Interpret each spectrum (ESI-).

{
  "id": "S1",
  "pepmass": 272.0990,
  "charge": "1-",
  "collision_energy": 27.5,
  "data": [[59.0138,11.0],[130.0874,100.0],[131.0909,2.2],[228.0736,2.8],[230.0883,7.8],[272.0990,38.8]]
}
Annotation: Fragment formulas: 230.0883 C6H16NO8-, 130.0874 C6H12NO2-, 59.0138 C2H3O2-. Level 4: C8H18NO9-.

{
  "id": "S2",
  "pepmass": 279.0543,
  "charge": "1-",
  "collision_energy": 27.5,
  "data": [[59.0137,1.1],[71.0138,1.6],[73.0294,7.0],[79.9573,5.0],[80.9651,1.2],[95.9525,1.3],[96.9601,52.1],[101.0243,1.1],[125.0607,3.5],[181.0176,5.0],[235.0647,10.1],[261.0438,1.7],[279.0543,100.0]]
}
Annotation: Likely formula C10H16O7S ([M-H]-, ion C10H15O7S-). (p = 0.98).

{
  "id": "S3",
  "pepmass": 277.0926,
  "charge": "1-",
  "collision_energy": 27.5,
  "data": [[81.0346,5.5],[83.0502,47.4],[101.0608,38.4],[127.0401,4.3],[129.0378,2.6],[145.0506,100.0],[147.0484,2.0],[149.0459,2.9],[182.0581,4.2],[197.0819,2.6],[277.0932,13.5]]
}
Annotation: Likely formula C11H18O8 ([M-H]-, ion C11H17O8-). (p = 0.97).
Candidates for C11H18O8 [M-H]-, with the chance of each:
O=C(O)CCCCC(=O)OCC(CO)(CO)C(=O)O (in silico) 17%
none of these 83%

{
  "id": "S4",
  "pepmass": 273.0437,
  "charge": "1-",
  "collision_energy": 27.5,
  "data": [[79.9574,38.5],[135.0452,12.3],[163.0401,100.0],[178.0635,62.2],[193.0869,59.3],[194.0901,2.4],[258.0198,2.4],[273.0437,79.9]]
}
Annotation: Fragments: 193.0869 C11H13O3-, 163.0401 C9H7O3-, 135.0452 C8H7O2-. Likely formula C11H14O6S ([M-H]-, ion C11H13O6S-). (p = 0.99).
Candidates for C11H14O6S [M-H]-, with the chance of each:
(2,6-dimethoxy-4-prop-2-enylphenyl) hydrogen sulfate, C=CCc1cc(OC)c(OS(=O)(=O)O)c(OC)c1 33%
none of these 67%

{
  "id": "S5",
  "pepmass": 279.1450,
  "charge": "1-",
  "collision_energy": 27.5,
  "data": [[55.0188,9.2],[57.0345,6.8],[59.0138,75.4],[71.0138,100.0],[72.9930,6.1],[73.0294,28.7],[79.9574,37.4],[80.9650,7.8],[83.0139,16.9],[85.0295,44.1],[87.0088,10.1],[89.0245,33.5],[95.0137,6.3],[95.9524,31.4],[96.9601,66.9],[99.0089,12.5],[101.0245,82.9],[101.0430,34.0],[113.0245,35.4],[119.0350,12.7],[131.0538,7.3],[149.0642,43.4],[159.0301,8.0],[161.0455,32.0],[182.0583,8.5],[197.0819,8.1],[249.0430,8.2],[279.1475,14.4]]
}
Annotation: Likely formula C12H24O7 ([M-H]-, ion C12H23O7-). (p = 0.95).

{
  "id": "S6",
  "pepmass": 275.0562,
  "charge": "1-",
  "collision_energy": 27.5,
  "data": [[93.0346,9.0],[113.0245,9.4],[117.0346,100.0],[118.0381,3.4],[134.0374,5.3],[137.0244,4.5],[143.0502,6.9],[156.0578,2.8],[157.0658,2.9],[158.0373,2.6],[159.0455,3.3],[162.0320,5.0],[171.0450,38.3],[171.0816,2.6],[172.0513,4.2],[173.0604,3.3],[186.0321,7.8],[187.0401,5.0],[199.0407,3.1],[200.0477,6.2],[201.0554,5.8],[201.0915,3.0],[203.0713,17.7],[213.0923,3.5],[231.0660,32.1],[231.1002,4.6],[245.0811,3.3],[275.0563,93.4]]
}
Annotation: Likely formula C14H12O6 ([M-H]-, ion C14H11O6-). (p = 0.99).

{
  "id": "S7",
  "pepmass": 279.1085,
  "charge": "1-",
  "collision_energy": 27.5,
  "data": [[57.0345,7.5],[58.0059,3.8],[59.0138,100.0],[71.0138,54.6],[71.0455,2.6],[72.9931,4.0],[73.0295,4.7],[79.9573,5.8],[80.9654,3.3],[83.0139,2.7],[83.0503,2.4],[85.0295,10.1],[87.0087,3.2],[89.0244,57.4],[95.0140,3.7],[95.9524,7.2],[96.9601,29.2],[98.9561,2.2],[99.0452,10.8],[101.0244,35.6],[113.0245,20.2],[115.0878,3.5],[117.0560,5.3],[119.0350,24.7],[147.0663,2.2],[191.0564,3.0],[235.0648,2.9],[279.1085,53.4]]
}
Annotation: Likely formula C11H20O8 ([M-H]-, ion C11H19O8-). (p = 0.96).

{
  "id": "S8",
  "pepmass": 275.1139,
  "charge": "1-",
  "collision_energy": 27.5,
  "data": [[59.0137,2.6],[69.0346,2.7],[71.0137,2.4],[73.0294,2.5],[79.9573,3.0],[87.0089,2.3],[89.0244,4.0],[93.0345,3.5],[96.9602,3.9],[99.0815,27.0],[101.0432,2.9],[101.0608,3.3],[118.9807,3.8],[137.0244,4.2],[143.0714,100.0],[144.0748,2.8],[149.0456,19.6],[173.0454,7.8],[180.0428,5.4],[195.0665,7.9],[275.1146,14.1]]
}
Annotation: Peaks explained: 195.0665 C10H11O4-, 173.0454 C7H9O5-, 149.0456 C5H9O5-, 143.0714 C7H11O3-, 137.0244 C7H5O3-, 99.0815 C6H11O-. Likely formula C12H20O7 ([M-H]-, ion C12H19O7-). (p = 0.90).

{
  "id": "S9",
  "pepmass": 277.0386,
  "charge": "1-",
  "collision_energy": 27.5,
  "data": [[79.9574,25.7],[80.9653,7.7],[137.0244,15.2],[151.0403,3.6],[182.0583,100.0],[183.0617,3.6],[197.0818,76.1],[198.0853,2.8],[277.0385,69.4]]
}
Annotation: Fragments: 197.0818 C10H13O4-, 137.0244 C7H5O3-, 80.9653 HO3S-. Likely formula C10H14O7S ([M-H]-, ion C10H13O7S-). (p = 0.99).
Candidates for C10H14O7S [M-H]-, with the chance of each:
COc1cc(CCCO)cc(OS(=O)(=O)O)c1O (in silico) 16%
COc1cc(CCCO)cc(O)c1OS(=O)(=O)O (in silico) 6%
none of these 78%

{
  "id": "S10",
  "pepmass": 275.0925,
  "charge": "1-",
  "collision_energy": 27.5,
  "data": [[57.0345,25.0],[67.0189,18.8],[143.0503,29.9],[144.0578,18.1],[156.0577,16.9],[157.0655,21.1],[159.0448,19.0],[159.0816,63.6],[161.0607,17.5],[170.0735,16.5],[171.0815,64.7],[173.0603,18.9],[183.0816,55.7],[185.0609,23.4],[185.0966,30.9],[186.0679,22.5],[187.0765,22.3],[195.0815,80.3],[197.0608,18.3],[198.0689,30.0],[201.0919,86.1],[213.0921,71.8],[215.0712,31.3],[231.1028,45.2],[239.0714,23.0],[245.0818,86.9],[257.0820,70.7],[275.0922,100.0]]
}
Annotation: Main product ions: 245.0818 C14H13O4-, 201.0919 C13H13O2-. Ion formula C15H15O5-; adduct and structure open. (p = 1.00).

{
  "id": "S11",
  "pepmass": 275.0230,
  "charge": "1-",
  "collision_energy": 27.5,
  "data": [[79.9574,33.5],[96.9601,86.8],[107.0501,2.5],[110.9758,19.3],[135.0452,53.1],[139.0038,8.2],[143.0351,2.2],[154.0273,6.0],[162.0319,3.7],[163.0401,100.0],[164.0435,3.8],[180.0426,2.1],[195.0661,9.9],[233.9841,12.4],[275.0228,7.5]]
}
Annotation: Main product ions: 163.0401 C9H7O3-, 135.0452 C8H7O2-, 96.9601 HO4S-. Likely formula C10H12O7S ([M-H]-, ion C10H11O7S-). (p = 0.74).

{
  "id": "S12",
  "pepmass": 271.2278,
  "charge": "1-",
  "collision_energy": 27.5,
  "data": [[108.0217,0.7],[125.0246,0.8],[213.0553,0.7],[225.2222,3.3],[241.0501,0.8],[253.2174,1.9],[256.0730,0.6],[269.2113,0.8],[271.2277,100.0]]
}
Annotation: Ion formula C16H31O3-; adduct and structure open. (p = 1.00).

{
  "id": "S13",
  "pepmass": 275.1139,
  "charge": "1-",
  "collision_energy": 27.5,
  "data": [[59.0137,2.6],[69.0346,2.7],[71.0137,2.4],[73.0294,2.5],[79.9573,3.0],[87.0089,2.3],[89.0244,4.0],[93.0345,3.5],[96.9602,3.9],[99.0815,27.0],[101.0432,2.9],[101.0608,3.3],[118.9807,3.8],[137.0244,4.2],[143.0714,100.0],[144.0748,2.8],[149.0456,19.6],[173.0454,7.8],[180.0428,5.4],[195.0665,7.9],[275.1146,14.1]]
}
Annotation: Fragments: 195.0665 C10H11O4-, 173.0454 C7H9O5-, 149.0456 C5H9O5-, 143.0714 C7H11O3-, 137.0244 C7H5O3-, 99.0815 C6H11O-. Likely formula C12H20O7 ([M-H]-, ion C12H19O7-). (p = 0.90).

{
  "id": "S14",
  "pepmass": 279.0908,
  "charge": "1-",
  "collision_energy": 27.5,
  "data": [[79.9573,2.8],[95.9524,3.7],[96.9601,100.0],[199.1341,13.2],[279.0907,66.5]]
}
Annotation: Fragments: 199.1341 C11H19O3-, 96.9601 HO4S-. Likely formula C11H20O6S ([M-H]-, ion C11H19O6S-). (p = 0.99).

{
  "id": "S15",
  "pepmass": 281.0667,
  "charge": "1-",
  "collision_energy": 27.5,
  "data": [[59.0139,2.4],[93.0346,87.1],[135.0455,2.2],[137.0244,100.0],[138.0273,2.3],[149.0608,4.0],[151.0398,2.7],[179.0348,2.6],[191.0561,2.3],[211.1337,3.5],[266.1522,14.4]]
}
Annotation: Fragment formulas: 149.0608 C9H9O2-, 137.0244 C7H5O3-, 93.0346 C6H5O-. Likely formula C13H14O7 ([M-H]-, ion C13H13O7-). (p = 0.94).

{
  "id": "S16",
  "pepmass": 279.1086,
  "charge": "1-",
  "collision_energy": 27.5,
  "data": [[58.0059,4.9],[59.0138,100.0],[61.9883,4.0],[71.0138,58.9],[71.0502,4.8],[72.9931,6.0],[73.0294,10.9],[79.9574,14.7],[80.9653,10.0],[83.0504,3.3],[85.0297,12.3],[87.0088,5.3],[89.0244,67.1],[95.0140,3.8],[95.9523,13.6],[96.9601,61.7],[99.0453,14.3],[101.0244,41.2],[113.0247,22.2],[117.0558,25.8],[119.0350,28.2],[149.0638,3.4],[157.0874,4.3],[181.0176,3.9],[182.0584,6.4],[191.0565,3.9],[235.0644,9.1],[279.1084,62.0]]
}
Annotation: Main product ions: 101.0244 C4H5O3-, 89.0244 C3H5O3-, 71.0138 C3H3O2-, 59.0138 C2H3O2-. Likely formula C11H20O8 ([M-H]-, ion C11H19O8-). (p = 0.95).

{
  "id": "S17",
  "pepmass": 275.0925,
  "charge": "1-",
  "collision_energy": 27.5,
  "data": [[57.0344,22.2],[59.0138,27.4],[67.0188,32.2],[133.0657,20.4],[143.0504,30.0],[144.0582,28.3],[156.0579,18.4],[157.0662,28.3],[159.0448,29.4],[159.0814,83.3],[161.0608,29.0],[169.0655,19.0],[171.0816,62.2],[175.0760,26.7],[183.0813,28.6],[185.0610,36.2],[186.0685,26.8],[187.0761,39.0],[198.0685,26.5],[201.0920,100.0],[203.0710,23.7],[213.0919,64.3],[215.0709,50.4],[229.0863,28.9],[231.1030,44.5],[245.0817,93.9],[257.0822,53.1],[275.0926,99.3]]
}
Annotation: Peaks explained: 257.0822 C15H13O4-, 231.1030 C14H15O3-, 213.0919 C14H13O2-, 201.0920 C13H13O2-, 171.0816 C12H11O-, 159.0814 C11H11O-. Ion formula C15H15O5-; adduct and structure open. (p = 1.00).

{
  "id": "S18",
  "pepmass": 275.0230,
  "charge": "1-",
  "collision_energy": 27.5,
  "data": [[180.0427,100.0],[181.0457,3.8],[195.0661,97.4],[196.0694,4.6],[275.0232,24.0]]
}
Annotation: Likely formula C10H12O7S ([M-H]-, ion C10H11O7S-). (p = 0.98).

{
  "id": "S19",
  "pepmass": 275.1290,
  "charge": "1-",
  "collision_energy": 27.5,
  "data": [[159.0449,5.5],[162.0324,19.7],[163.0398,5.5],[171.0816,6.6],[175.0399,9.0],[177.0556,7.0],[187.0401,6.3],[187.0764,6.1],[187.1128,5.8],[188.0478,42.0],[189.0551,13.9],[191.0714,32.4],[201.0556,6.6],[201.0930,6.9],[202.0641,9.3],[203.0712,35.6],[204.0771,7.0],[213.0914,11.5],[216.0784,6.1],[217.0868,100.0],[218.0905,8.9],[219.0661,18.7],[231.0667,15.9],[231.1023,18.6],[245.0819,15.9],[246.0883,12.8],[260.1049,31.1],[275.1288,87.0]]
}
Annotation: Likely formula C16H20O4 ([M-H]-, ion C16H19O4-). (p = 0.99).

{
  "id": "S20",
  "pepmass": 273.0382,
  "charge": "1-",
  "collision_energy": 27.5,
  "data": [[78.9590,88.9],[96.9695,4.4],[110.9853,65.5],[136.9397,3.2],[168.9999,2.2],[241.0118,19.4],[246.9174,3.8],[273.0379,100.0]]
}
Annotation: Peaks explained: 241.0118 C6H10O8P-, 110.9853 CH4O4P-, 96.9695 H2O4P-, 78.9590 O3P-. Likely formula C7H15O9P ([M-H]-, ion C7H14O9P-). (p = 0.99).
Candidates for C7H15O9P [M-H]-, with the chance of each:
COP(=O)(O)OC1C(O)C(O)C(O)C(O)C1O 47%
COP(=O)(O)OC1OC(CO)C(O)C(O)C1O 13%
COP(=O)(O)OCC1OC(O)C(O)C(O)C1O 4%
none of these 36%

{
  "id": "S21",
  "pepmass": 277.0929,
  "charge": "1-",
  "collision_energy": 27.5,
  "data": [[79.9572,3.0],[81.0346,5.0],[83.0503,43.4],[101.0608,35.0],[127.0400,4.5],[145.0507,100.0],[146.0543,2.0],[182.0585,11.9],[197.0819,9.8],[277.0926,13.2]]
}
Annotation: Likely formula C11H18O8 ([M-H]-, ion C11H17O8-). (p = 0.97).
Candidates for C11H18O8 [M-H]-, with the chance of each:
O=C(O)CCCCC(=O)OCC(CO)(CO)C(=O)O (in silico) 17%
none of these 83%

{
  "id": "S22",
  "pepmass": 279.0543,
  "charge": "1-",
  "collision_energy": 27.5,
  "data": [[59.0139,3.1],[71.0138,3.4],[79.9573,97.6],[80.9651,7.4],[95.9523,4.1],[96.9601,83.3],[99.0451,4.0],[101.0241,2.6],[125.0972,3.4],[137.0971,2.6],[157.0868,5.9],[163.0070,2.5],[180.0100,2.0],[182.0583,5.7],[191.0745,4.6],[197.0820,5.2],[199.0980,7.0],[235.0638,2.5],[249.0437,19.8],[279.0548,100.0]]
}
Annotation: Likely formula C10H16O7S ([M-H]-, ion C10H15O7S-). (p = 0.99).

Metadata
Species named by the depositors: Helianthus annuus
Acquired on: Q Exactive
Study: Reference metabolome of Helianthus annuus, several tissues, redundant spectra removed
